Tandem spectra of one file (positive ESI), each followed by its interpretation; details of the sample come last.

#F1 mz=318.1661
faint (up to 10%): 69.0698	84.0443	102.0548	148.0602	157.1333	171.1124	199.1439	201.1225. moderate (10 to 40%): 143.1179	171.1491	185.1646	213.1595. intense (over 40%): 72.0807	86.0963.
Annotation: Likely formula C13H23N3O6 ([M+H]+, ion C13H24N3O6+). (p = 0.99). Eluted at 2.2 min.
Peak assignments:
69.0698 C5H9+
72.0807 C4H10N+
84.0443 C4H6NO+
86.0963 C5H12N+
102.0548 C4H8NO2+
143.1179 C7H15N2O+
148.0602 C5H10NO4+
157.1333 C8H17N2O+
171.1124 C8H15N2O2+
171.1491 C9H19N2O+
185.1646 C10H21N2O+
199.1439 C10H19N2O2+
201.1225 C9H17N2O3+
213.1595 C11H21N2O2+
Structure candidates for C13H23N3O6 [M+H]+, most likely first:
Ala-Val-Glu, CC(N)C(=O)NC(C(=O)NC(CCC(=O)O)C(=O)O)C(C)C, p=9%
Val-Ala-Glu, CC(NC(=O)C(N)C(C)C)C(=O)NC(CCC(=O)O)C(=O)O, p=7%
Gly-Ile-Glu, CCC(C)C(NC(=O)CN)C(=O)NC(CCC(=O)O)C(=O)O, p=3%
not listed, p=81%

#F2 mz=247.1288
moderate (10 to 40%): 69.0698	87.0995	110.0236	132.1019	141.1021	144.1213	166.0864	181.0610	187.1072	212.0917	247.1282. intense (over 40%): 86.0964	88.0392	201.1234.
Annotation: Formula C10H18N2O5, ion [M+H]+. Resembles aspartylleucine (CC(C)CC(NC(=O)C(N)CC(=O)O)C(=O)O) but not peak for peak; possibly an isomer. Eluted at 2.2 min.
Peak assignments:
69.0698 C5H9+
86.0964 C5H12N+
88.0392 C3H6NO2+
110.0236 C5H4NO2+
132.1019 C6H14NO2+
141.1021 C7H13N2O+
166.0864 C9H12NO2+ (CH7NO3 lost)
187.1072 C8H15N2O3+ (C2H4O2 lost)
201.1234 C9H17N2O3+ (CH2O2 lost)
212.0917 C10H14NO4+ (H2O + NH3 lost)
247.1282 precursor

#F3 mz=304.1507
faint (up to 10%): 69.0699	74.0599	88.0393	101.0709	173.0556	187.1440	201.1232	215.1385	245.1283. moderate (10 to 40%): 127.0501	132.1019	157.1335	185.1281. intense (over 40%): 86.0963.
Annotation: Likely formula C12H21N3O6 ([M+H]+, ion C12H22N3O6+). (p = 0.96). Eluted at 2.2 min.
Peak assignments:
69.0699 C5H9+
74.0599 C3H8NO+
86.0963 C5H12N+
88.0393 C3H6NO2+
101.0709 C4H9N2O+
127.0501 C5H7N2O2+
132.1019 C6H14NO2+
157.1335 C8H17N2O+
173.0556 C6H9N2O4+
185.1281 C9H17N2O2+
187.1440 C9H19N2O2+
201.1232 C9H17N2O3+
215.1385 C10H19N2O3+ (C2H3NO3 lost)
Structure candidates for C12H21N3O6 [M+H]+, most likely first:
Gly-Asp-Leu, CC(C)CC(NC(=O)C(CC(=O)O)NC(=O)CN)C(=O)O, p=11%
Gly-Asp-Ile, CCC(C)C(NC(=O)C(CC(=O)O)NC(=O)CN)C(=O)O, p=11%
not listed, p=78%

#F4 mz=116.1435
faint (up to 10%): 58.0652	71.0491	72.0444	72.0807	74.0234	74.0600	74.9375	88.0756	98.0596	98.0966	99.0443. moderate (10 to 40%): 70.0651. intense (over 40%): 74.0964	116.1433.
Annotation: Likely formula C7H17N ([M+H]+, ion C7H18N+). Likely class: Organonitrogen compounds. (p = 0.96). Eluted at 2.2 min.
Peak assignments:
72.0807 C4H10N+ (C3H8 lost)
74.0964 C4H12N+ (C3H6 lost)
116.1433 precursor
Structure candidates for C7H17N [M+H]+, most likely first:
N,N-diethylpropan-2-amine, CCN(CC)C(C)C, p=9%
N-methyl-N-propan-2-ylpropan-2-amine, CC(C)N(C)C(C)C, p=8%
CCCN(CC)CC, p=6%
methanidyl(dipropyl)azanium, [CH2-][NH+](CCC)CCC, p=4%
not listed, p=73%

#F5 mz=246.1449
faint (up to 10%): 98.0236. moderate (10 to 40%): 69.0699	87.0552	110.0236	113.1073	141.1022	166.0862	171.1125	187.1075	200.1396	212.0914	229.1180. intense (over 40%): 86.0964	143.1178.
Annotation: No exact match. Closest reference: aspartylleucine, CC(C)CC(NC(=O)C(N)CC(=O)O)C(=O)O ([M+H]+ 247.1288), shifted by -0.9840 (+HN -O). (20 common, 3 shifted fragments) So [M+H]+ of C10H19N3O4. The scaffold is a hypothesis. Eluted at 2.2 min.
Peak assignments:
69.0699 C5H9+
86.0964 C5H12N+
87.0552 C3H7N2O+
98.0236 C4H4NO2+
110.0236 C5H4NO2+
113.1073 C6H13N2+
141.1022 C7H13N2O+
143.1178 C7H15N2O+
166.0862 C9H12NO2+ (CH8N2O2 lost)
187.1075 C8H15N2O3+ (C2H5NO lost)
200.1396 C9H18N3O2+ (CH2O2 lost)
229.1180 C10H17N2O4+ (NH3 lost)

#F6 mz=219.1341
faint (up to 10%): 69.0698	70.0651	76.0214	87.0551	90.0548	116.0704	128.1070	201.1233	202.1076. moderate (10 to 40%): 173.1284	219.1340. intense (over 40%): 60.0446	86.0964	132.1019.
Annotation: C9H18N2O4, seen as [M+H]+. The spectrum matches Serylleucine, CC(C)CC(NC(=O)C(N)CO)C(=O)O (MSI level 2). No standard was run, so an isomer is possible. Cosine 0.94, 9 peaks. Eluted at 2.2 min.
Peak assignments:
60.0446 C2H6NO+
70.0651 C4H8N+
86.0964 C5H12N+
87.0551 C3H7N2O+
90.0548 C3H8NO2+
128.1070 C7H14NO+ (C2H5NO3 lost)
132.1019 C6H14NO2+ (C3H5NO2 lost)
173.1284 C8H17N2O2+ (CH2O2 lost)
201.1233 C9H17N2O3+ (H2O lost)
202.1076 C9H16NO4+ (NH3 lost)
219.1340 precursor

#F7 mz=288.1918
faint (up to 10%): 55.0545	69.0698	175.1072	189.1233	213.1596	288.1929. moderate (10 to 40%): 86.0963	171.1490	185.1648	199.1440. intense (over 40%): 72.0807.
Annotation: Likely formula C13H25N3O4 ([M+H]+, ion C13H26N3O4+). Likely class: Polypeptides. (p = 1.00). Eluted at 2.2 min.
Peak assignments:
55.0545 C4H7+
72.0807 C4H10N+
86.0963 C5H12N+
171.1490 C9H19N2O+
185.1648 C10H21N2O+
189.1233 C8H17N2O3+ (C5H9NO lost)
199.1440 C10H19N2O2+ (C3H7NO2 lost)
213.1596 C11H21N2O2+ (C2H5NO2 lost)
288.1929 precursor
Structure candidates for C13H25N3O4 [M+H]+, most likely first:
Val-Val-Ala, CC(NC(=O)C(NC(=O)C(N)C(C)C)C(C)C)C(=O)O, p=27%
Val-Ala-Val, CC(NC(=O)C(N)C(C)C)C(=O)NC(C(=O)O)C(C)C, p=7%
not listed, p=66%

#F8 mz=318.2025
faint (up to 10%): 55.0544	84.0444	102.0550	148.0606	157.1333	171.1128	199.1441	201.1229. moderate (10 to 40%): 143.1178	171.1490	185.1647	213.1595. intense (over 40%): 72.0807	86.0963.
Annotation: Likely formula C14H27N3O5 ([M+H]+, ion C14H28N3O5+). (p = 0.98). Eluted at 2.2 min.
Peak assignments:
55.0544 C4H7+
72.0807 C4H10N+
84.0444 C4H6NO+
86.0963 C5H12N+
102.0550 C4H8NO2+
143.1178 C7H15N2O+
148.0606 C5H10NO4+
157.1333 C8H17N2O+
171.1128 C8H15N2O2+
171.1490 C9H19N2O+
185.1647 C10H21N2O+
199.1441 C10H19N2O2+
201.1229 C9H17N2O3+
213.1595 C11H21N2O2+
Structure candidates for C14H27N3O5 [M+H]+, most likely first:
Val-Ile-Ser, CCC(C)C(NC(=O)C(N)C(C)C)C(=O)NC(CO)C(=O)O, p=13%
Val-Leu-Ser, CC(C)CC(NC(=O)C(N)C(C)C)C(=O)NC(CO)C(=O)O, p=6%
Ile-Val-Ser, CCC(C)C(N)C(=O)NC(C(=O)NC(CO)C(=O)O)C(C)C, p=6%
Leu-Val-Ser, CC(C)CC(N)C(=O)NC(C(=O)NC(CO)C(=O)O)C(C)C, p=3%
not listed, p=72%

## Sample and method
Sample origin: Mus musculus
Mass spectrometer: Q Exactive
Project: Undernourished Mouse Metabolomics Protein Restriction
